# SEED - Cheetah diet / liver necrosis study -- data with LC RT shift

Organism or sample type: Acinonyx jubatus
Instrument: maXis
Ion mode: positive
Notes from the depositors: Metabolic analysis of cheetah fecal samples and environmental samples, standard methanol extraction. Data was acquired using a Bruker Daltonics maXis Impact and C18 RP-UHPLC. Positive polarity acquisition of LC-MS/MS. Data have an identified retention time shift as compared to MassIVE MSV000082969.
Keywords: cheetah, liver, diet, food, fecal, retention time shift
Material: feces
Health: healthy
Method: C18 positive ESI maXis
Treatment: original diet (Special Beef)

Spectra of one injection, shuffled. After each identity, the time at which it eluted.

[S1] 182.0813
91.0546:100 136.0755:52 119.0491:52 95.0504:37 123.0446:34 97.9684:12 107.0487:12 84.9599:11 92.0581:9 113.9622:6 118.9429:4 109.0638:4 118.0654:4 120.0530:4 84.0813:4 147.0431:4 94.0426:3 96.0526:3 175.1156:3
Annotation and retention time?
[M+H]+ of Tyrosine (C9H11NO3); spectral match. NC(Cc1ccc(O)cc1)C(=O)O Could also be 3-Hydroxyphenylalanine (NC(Cc1cccc(O)c1)C(=O)O). Compound class: Carboxylic acids and derivatives. Elutes at 0.5 min.
Annotated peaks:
- 136.0755: C8H10NO+ (loss of CH2O2)
- 123.0446: C7H7O2+ (loss of C2H5NO)
- 119.0491: C8H7O+ (loss of CH5NO2)
- 91.0546: C7H7+ (loss of C2H5NO3)

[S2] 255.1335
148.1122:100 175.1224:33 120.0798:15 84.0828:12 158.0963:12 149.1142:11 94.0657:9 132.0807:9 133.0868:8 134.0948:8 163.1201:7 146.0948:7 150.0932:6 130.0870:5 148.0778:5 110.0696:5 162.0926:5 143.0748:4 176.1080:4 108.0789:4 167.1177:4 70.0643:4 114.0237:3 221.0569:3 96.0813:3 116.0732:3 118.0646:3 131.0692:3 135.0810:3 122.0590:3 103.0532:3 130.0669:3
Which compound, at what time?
The ion is C12H19N2O4+. This ion alone may not settle the call. Elutes at 2.9 min.
Annotated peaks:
- 176.1080: C11H14NO+ (loss of CH5NO3)
- 175.1224: C11H15N2+ (loss of CH4O4)
- 158.0963: C11H12N+ (loss of CH7NO4)
- 148.1122: C10H14N+
- 133.0868: C6H13O3+
- 132.0807: C9H10N+
- 130.0870: C6H12NO2+
- 94.0657: C6H8N+

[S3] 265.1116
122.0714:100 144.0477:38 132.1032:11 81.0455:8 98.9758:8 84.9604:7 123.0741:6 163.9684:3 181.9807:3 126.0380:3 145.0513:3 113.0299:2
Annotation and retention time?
Putatively Thiamine (C12H17N4OS, [M]+): Cc1ncc(C[n+]2csc(CCO)c2C)c(=N)[nH]1. Class: Organoheterocyclic compounds > Diazines. Elutes at 0.3 min.
Annotated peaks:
- 144.0477: C6H10NOS+
- 126.0380: C6H8NS+
- 122.0714: C6H8N3+ (*Cc1cnc(C)[nH]c1=N)
- 81.0455: C4H5N2+

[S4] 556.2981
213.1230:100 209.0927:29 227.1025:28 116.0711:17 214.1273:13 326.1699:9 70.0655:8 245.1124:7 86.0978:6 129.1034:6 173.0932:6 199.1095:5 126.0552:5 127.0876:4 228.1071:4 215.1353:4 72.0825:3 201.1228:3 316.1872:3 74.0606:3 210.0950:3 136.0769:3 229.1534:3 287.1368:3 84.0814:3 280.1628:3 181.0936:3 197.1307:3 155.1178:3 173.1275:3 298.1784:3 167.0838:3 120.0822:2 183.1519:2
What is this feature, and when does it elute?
Likely formula C25H41N5O9 ([M+H]+, ion C25H42N5O9+). Elutes at 3.4 min.
Ranked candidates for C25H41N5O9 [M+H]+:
- 0.21 CC(=O)NC(C(=O)NC(C(=O)NC(C(=O)N1CCCC1C(=O)N1CCCC1C(=O)O)C(C)C)C(C)O)C(C)O (in silico)
- 0.79 none of these
Annotated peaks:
- 227.1025: C10H15N2O4+
- 213.1230: C10H17N2O3+
- 209.0927: C10H13N2O3+
- 173.0932: C7H13N2O3+
- 127.0876: C6H11N2O+
- 126.0552: C6H8NO2+
- 116.0711: C5H10NO2+
- 70.0655: C4H8N+

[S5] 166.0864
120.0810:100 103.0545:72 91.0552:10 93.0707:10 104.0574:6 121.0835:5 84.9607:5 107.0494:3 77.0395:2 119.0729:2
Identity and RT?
Phenylalanine, C9H11NO2, [M+H]+, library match (level 2). SMILES NC(Cc1ccccc1)C(=O)O. Compound class: Organic acids and derivatives > Carboxylic acids and derivatives. Elutes at 1.0 min.
Annotated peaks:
- 120.0810: C8H10N+ phenylalanine immonium
- 107.0494: C7H7O+ (loss of C2H5NO)
- 103.0545: C8H7+ (loss of CH5NO2)
- 93.0707: C7H9+ (*Cc1ccccc1)
- 91.0552: C7H7+ benzyl/tropylium

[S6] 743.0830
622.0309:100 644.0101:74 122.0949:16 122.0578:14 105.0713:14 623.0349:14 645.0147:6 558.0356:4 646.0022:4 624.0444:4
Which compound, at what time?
Ion C33H18ClF2N8O9+; neutral C33H17ClF2N8O9, RDBE 28; structure open. Elutes at 1.7 min.

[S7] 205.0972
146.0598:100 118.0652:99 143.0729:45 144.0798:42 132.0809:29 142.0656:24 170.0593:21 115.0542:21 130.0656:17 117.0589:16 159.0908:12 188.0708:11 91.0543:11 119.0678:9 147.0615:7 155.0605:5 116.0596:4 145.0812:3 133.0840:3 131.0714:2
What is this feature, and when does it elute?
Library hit: Tryptophan; C11H12N2O2; [M+H]+; c12ccccc1c(CC(N)C(=O)O)c[nH]2. Class: Organoheterocyclic compounds / Indoles and derivatives. Elutes at 2.8 min.
Annotated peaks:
- 188.0708: C11H10NO2+ (loss of NH3)
- 170.0593: C11H8NO+ (loss of H2O + NH3)
- 146.0598: C9H8NO+ (loss of C2H5NO)
- 143.0729: C10H9N+•
- 142.0656: C10H8N+ (loss of CH5NO2)
- 132.0809: C9H10N+ (*Cc1c[nH]c2ccccc12)
- 130.0656: C9H8N+ indolylmethyl (quinolinium)
- 118.0652: C8H8N+ (*c1c[nH]c2ccccc12)
- 115.0542: C9H7+ (loss of C2H6N2O2)
- 91.0543: C7H7+

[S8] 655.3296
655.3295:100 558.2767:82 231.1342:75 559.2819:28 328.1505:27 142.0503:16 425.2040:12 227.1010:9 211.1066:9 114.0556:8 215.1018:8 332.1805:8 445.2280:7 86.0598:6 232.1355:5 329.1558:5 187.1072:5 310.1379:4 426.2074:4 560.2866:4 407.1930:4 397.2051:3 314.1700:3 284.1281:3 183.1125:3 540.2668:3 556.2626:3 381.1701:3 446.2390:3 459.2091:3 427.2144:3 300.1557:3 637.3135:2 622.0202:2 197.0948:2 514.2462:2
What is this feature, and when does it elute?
Likely formula C29H46N6O11 ([M+H]+, ion C29H47N6O11+). Class: Carboxylic acids and derivatives. Elutes at 3.0 min.
Ranked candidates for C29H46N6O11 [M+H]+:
- 0.16 CC(C)C(NC(=O)C1CC(O)CN1C(=O)C(NC(=O)C1CC(O)CN1C(=O)C1CC(O)CN1C(=O)C1CCCN1)C(C)O)C(=O)O (in silico)
- 0.84 none of these
Annotated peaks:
- 655.3295: C29H47N6O11+ (precursor)
- 558.2767: C24H40N5O10+ (loss of C5H7NO)
- 425.2040: C19H29N4O7+
- 407.1930: C19H27N4O6+
- 397.2051: C13H29N6O8+
- 332.1805: C12H24N6O5+•
- 328.1505: C14H22N3O6+
- 231.1342: C10H19N2O4+
- 215.1018: C7H13N5O3+•
- 211.1066: C8H13N5O2+•
- 187.1072: C8H15N2O3+
- 142.0503: C6H8NO3+
- 114.0556: C5H8NO2+
- 86.0598: C4H8NO+

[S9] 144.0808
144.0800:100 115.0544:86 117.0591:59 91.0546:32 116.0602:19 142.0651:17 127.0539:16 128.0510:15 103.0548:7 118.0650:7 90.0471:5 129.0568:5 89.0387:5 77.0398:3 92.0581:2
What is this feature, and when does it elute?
The ion is C10H10N+. Class: Indoles and derivatives. Elutes at 3.0 min.
Annotated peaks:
- 144.0800: C10H10N+ (precursor)
- 127.0539: C10H7+ (loss of NH3)
- 115.0544: C9H7+ (loss of CH3N)
- 103.0548: C8H7+ (loss of C2H3N)
- 91.0546: C7H7+ (loss of C3H3N)
- 89.0387: C7H5+ (loss of C3H5N)

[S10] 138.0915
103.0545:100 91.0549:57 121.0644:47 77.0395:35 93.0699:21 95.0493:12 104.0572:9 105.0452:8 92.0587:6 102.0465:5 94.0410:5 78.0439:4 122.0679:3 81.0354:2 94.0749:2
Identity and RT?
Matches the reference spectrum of Tyramine. Formula C8H11NO, ion [M+H]+, structure c1(CCN)ccc(O)cc1. Compound class: Benzene and substituted derivatives. Elutes at 0.6 min.
Annotated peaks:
- 121.0644: C8H9O+ (loss of NH3)
- 103.0545: C8H7+ (loss of H2O + NH3)
- 95.0493: C6H7O+ (loss of C2H5N)
- 93.0699: C7H9+ (loss of CH3NO)
- 91.0549: C7H7+ benzyl/tropylium
- 77.0395: C6H5+ phenyl

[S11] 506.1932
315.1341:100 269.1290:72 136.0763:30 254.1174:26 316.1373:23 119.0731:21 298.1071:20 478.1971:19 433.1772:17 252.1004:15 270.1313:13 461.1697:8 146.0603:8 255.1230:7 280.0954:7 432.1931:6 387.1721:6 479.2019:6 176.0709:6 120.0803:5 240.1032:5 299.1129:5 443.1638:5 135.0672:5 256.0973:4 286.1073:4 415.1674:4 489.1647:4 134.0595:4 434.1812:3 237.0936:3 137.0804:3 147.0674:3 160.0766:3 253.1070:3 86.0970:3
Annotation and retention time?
Likely formula C27H27N3O7 ([M+H]+, ion C27H28N3O7+). Class: Carboxylic acids and derivatives. Elutes at 3.4 min.
Ranked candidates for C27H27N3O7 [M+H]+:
- 0.14 NC1Cc2ccc(O)c(c2)Oc2ccc(cc2)CC(C(=O)O)NC(=O)C(Cc2ccc(O)cc2)NC1=O (in silico)
- 0.03 NC1Cc2ccc(cc2)Oc2cc(ccc2O)CC(C(=O)O)N=C(O)C(Cc2ccc(O)cc2)N=C1O (in silico)
- 0.83 none of these
Annotated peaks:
- 489.1647: C27H25N2O7+ (loss of NH3)
- 478.1971: C26H28N3O6+ (loss of CO)
- 461.1697: C26H25N2O6+ (loss of CH3NO)
- 433.1772: C25H25N2O5+ (loss of C2H3NO2)
- 315.1341: C17H19N2O4+
- 298.1071: C17H16NO4+
- 286.1073: C16H16NO4+
- 269.1290: C16H17N2O2+
- 256.0973: C15H14NO3+
- 254.1174: C16H16NO2+
- 176.0709: C10H10NO2+
- 146.0603: C9H8NO+
- 136.0763: C8H10NO+
- 120.0803: C8H10N+
- 119.0731: C8H9N+•
